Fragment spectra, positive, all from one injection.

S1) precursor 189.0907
{"mz_values": [86.105,91.054,100.912,105.070,107.086,119.085,128.062,129.070,131.085,133.065,133.101,143.085,145.065,145.100,146.071,147.080,147.117,157.064,158.072,161.059,161.096,161.132,171.080,171.117,174.068,184.867,189.091], "intensity_values": [0.01,0.02,0.01,0.06,0.02,0.03,0.02,0.17,0.08,0.03,0.07,0.07,0.02,0.02,0.01,0.03,0.02,0.16,0.03,0.09,0.21,0.02,0.02,0.06,0.34,0.02,1.00], "assignment": ["","C7H7+ (loss of C5H6O2)","","C8H9+ (loss of C4H4O2)","C8H11+ (loss of C4H2O2)","C9H11+ (loss of C3H2O2)","","C10H9+ (loss of C2H4O2)","C10H11+ (loss of C2H2O2)","C9H9O+ (loss of C3H4O)","C10H13+ (loss of C2O2)","C11H11+ (loss of CH2O2)","C10H9O+ (loss of C2H4O)","C11H13+ (loss of CO2)","","C10H11O+ (loss of C2H2O)","","C11H9O+ (loss of CH4O)","","C10H9O2+ (loss of C2H4)","C11H13O+ (loss of CO)","","C12H11O+ (loss of H2O)","","C11H10O2+•","","C12H13O2+ precursor"]}
Call: The ion is C12H13O2+. Estimated probability 1.00. Retention time: 170 s.

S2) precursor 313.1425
{"mz_values": [69.034,81.034,85.029,91.054,107.049,109.028,111.044,117.070,119.049,129.070,131.049,135.044,137.060,147.044,147.080,151.039,151.075,152.042,169.049,197.096,211.075,212.080,225.091,226.094,237.091,239.106,251.106,252.109,253.088,253.121,267.136,269.117,277.121,294.139,295.081,295.133], "intensity_values": [0.02,0.08,0.01,0.02,0.09,0.02,0.01,0.02,0.04,0.01,0.05,0.31,0.02,0.01,0.01,0.54,0.04,0.02,0.02,0.02,0.02,0.02,1.00,0.06,0.02,0.06,0.23,0.02,0.02,0.02,0.01,0.02,0.02,0.01,0.04,0.05], "assignment": ["","C5H5O+","","","C7H7O+","","","","","","C9H7O+","C8H7O2+","","","","C8H7O3+","C9H11O2+","","","","","","C15H13O2+ (loss of C4H8O2)","","","C16H15O2+ (loss of C3H6O2)","C17H15O2+ (loss of C2H6O2)","","","","","","","","","C19H19O3+ (loss of H2O)"]}
Call: The ion is C19H21O4+. Estimated probability 1.00. Retention time: 170 s.

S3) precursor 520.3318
{"mz_values": [87.044,89.060,107.070,131.070,133.086,175.097,177.112,503.306], "intensity_values": [0.09,1.00,0.04,0.03,0.52,0.01,0.16,0.03], "assignment": ["C4H7O2+","C4H9O2+ (*CCOCCO)","","C6H11O3+","C6H13O3+ (*CCOCCOCCO)","C8H15O4+","C8H17O4+ (*CCOCCOCCOCCO)","C22H47O12+ (loss of NH3)"]}
Call: [M+NH4]+, C22H46O12, OCCOCCOCCOCCOCCOCCOCCOCCOCCOCCOCCO, undecaethylene glycol [level 2] Stereochemistry is not determined. Retention time: 172 s.

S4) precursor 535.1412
{"mz_values": [71.916,87.044,89.060,103.039,133.086,177.016,192.039,193.047,220.034,360.285,365.085,504.123,535.141], "intensity_values": [0.02,0.02,0.11,0.10,0.08,0.09,0.87,0.10,0.07,0.01,0.08,0.02,1.00], "assignment": ["","","C4H9O2+","C4H7O3+","C6H13O3+","C7H6NaO4+","C8H9NaO4+•","C8H10NaO4+","","","C15H18NaO9+","","C23H28NaO13+ precursor"]}
Call: Ion C23H28NaO13+, likely [M+Na]+ of C23H28O13; structure open. Estimated probability 0.99. Retention time: 173 s.
Chance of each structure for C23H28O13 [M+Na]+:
COc1cc(OC2OC(COC(=O)c3cc(OC)c(O)c(OC)c3)C(O)C(O)C2O)cc(OC)c1O (in silico), p=0.15
COc1cc(C(=O)OCC2OC(Oc3c(OC)cc(O)cc3OC)C(O)C(O)C2O)cc(OC)c1O, p=0.13
COc1cc(C(=O)OCC2OC(Oc3cc(O)c(OC)c(OC)c3)C(O)C(O)C2O)cc(OC)c1O, p=0.09
something else, p=0.63

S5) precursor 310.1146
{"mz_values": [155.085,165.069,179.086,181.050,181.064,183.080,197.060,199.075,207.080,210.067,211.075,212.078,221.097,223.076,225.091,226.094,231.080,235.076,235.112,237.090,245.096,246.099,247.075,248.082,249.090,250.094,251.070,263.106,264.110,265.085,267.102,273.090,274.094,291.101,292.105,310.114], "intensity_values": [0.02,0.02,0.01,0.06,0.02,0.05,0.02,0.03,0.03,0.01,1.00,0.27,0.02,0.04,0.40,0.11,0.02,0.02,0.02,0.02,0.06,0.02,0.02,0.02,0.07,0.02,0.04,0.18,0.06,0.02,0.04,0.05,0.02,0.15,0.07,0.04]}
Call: Unknown. Retention time: 173 s.

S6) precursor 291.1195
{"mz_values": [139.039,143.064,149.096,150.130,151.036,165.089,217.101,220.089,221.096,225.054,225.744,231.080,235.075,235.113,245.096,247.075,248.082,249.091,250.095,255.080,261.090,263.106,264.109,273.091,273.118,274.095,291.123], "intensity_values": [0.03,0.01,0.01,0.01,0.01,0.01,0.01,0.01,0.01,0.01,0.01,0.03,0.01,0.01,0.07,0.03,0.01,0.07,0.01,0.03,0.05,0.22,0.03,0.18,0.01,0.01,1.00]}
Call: Unknown. Retention time: 173 s.

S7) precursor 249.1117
{"mz_values": [91.054,115.054,117.070,128.062,129.070,131.085,133.065,141.070,143.085,144.057,145.065,146.073,153.070,157.065,159.080,161.096,170.072,171.080,172.052,173.059,174.067,175.075,187.075,188.081,189.091,198.067,199.075,203.070,204.078,205.085,216.078,218.093,219.101,221.117,231.101,249.112], "intensity_values": [0.02,0.02,0.02,0.04,0.11,0.17,0.02,0.03,0.04,0.04,0.04,0.02,0.02,0.08,0.32,0.10,0.04,0.07,0.02,0.04,0.02,0.02,0.24,0.02,0.13,0.02,0.04,0.02,0.14,0.02,0.05,0.02,0.02,0.04,0.09,1.00], "assignment": ["C7H7+","C9H7+","C9H9+","C10H8+•","C10H9+","C10H11+","C9H9O+","C11H9+","C11H11+","C10H8O+•","C10H9O+","","C12H9+ (loss of C2H8O4)","C11H9O+ (loss of C3H8O3)","C11H11O+ (loss of C3H6O3)","C11H13O+ (loss of C3H4O3)","C12H10O+•","C12H11O+ (loss of C2H6O3)","","C11H9O2+ (loss of C3H8O2)","","C11H11O2+ (loss of C3H6O2)","C12H11O2+ (loss of C2H6O2)","","C12H13O2+ (loss of C2H4O2)","","C13H11O2+ (loss of CH6O2)","C12H11O3+ (loss of C2H6O)","C12H12O3+•","C12H13O3+ (loss of C2H4O)","C13H12O3+•","","C13H15O3+ (loss of CH2O)","C13H17O3+ (loss of CO)","C14H15O3+ (loss of H2O)","C14H17O4+ precursor"]}
Call: The ion is C14H17O4+. Estimated probability 1.00. Retention time: 176 s.

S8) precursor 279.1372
{"mz_values": [81.070,124.087,156.011,183.080,191.086,195.080,197.059,199.075,204.043,205.065,205.102,209.096,211.075,219.081,220.088,221.096,223.075,223.110,224.080,225.091,232.088,233.096,233.132,235.112,236.083,237.091,238.097,246.103,250.099,251.106,251.143,258.083,261.127,262.130,277.121,279.137], "intensity_values": [0.02,0.01,0.01,0.02,0.02,0.01,0.02,0.04,0.02,0.03,0.01,0.03,0.09,0.06,0.02,0.01,0.20,0.05,0.01,0.02,0.01,0.05,0.02,0.01,0.01,0.36,0.06,0.01,0.03,0.09,0.03,0.04,0.28,0.03,0.02,1.00], "assignment": ["C6H9+","","","C13H11O+ (loss of C6H8O)","C15H11+ (loss of C4H8O2)","","C13H9O2+ (loss of C6H10)","C13H11O2+ (loss of C6H8)","","C15H9O+ (loss of C4H10O)","C16H13+ (loss of C3H6O2)","C15H13O+ (loss of C4H6O)","C14H11O2+ (loss of C5H8)","C16H11O+ (loss of C3H8O)","","","C15H11O2+ (loss of C4H8)","","","C15H13O2+ (loss of C4H6)","","C17H13O+ (loss of C2H6O)","C18H17+ (loss of CH2O2)","","","C16H13O2+ (loss of C3H6)","","","","C17H15O2+ (loss of C2H4)","C18H19O+ (loss of CO)","","C19H17O+ (loss of H2O)","","","C19H19O2+ precursor"]}
Call: The ion is C19H19O2+. Estimated probability 1.00. Retention time: 176 s.

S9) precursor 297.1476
{"mz_values": [81.070,99.080,107.049,133.065,183.080,195.080,197.059,199.075,205.065,205.101,209.096,211.075,212.079,219.080,221.096,222.102,223.076,223.111,224.080,225.091,232.088,233.097,233.132,235.112,237.091,238.095,239.106,250.098,251.106,251.143,261.127,262.130,279.102,279.137,280.141,297.145], "intensity_values": [0.06,0.16,0.04,0.05,0.05,0.05,0.03,0.09,0.04,0.03,0.08,0.26,0.03,0.11,0.07,0.02,0.22,0.13,0.02,0.06,0.02,0.08,0.04,0.03,1.00,0.11,0.04,0.06,0.10,0.09,0.30,0.03,0.10,0.60,0.06,0.23], "assignment": ["C6H9+","C6H11O+","","C9H9O+","C13H11O+","C14H11O+","","C13H11O2+ (loss of C6H10O)","","","C15H13O+ (loss of C4H8O2)","C14H11O2+ (loss of C5H10O)","","C16H11O+ (loss of C3H10O2)","C16H13O+ (loss of C3H8O2)","","C15H11O2+ (loss of C4H10O)","C16H15O+ (loss of C3H6O2)","","C15H13O2+ (loss of C4H8O)","","C17H13O+ (loss of C2H8O2)","C18H17+ (loss of CH2O2 + H2O)","","C16H13O2+ (loss of C3H8O)","","C16H15O2+ (loss of C3H6O)","","C17H15O2+ (loss of C2H6O)","C18H19O+ (loss of CH2O2)","C19H17O+ (loss of 2 H2O)","","","C19H19O2+ (loss of H2O)","","C19H21O3+ precursor"]}
Call: The ion is C19H21O3+. Estimated probability 1.00. Retention time: 176 s.

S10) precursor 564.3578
{"mz_values": [87.044,89.060,107.070,131.070,133.086,134.089,177.112,205.047,220.071,221.075,547.333], "intensity_values": [0.10,1.00,0.01,0.04,0.58,0.01,0.15,0.01,0.03,0.03,0.01], "assignment": ["C4H7O2+","C4H9O2+","","C6H11O3+","C6H13O3+","","C8H17O4+","","","","C24H51O13+ (loss of NH3)"]}
Call: Formula C24H50O13, ion [M+NH4]+. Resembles dodecaethylene glycol (OCCOCCOCCOCCOCCOCCOCCOCCOCCOCCOCCOCCO) but not peak for peak; possibly an isomer. Retention time: 177 s.

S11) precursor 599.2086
{"mz_values": [156.975,205.047,206.050,219.062,249.112,250.115,339.766,362.219,582.369,599.209], "intensity_values": [0.01,1.00,0.04,0.07,0.21,0.04,0.01,0.01,0.01,0.15], "assignment": ["","C9H10NaO4+","","C10H12NaO4+","C14H17O4+","","","","","C29H36NaO12+ precursor"]}
Call: Ion C29H36NaO12+, likely [M+Na]+ of C29H36O12; structure open. Estimated probability 0.99. Retention time: 177 s.

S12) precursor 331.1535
{"mz_values": [91.054,119.049,121.065,123.044,129.069,137.060,149.060,151.039,151.075,157.065,161.059,163.075,165.091,167.070,167.085,174.067,175.075,189.091,195.081,207.065,207.101,221.060,221.096,223.075,225.091,227.106,249.090,253.087,253.123,255.101,267.101,281.116,285.111,287.128,313.106,313.142], "intensity_values": [0.10,0.10,0.07,0.09,0.06,0.58,0.65,0.08,1.00,0.14,0.12,0.25,0.08,0.04,0.07,0.04,0.04,0.39,0.13,0.09,0.07,0.08,0.08,0.11,0.10,0.29,0.04,0.14,0.16,0.28,0.04,0.03,0.18,0.34,0.09,0.07], "assignment": ["C7H7+","C8H7O+","C8H9O+","C7H7O2+","C10H9+","C8H9O2+","C9H9O2+","C8H7O3+","C9H11O2+","C11H9O+","C10H9O2+","C10H11O2+","C10H13O2+","C9H11O3+","C13H11+","","C11H11O2+","C12H13O2+","C14H11O+","C11H11O4+","C12H15O3+","","C16H13O+","","C15H13O2+","C15H15O2+","","","C17H17O2+ (loss of C2H6O3)","C16H15O3+ (loss of C3H8O2)","C17H15O3+ (loss of C2H8O2)","","","C17H19O4+ (loss of C2H4O)","","C19H21O4+ (loss of H2O)"]}
Call: The ion is C19H23O5+. Estimated probability 1.00. Retention time: 179 s.

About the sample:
Species: Homo sapiens
Mass spectrometer: Q Exactive
Time: visit 2
Method: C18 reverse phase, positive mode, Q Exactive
Material: stool
Extract: ethanol-water (9:1)
Treatment: baseline (normal sleep)
Study: ONR Primary - Stool
Accession: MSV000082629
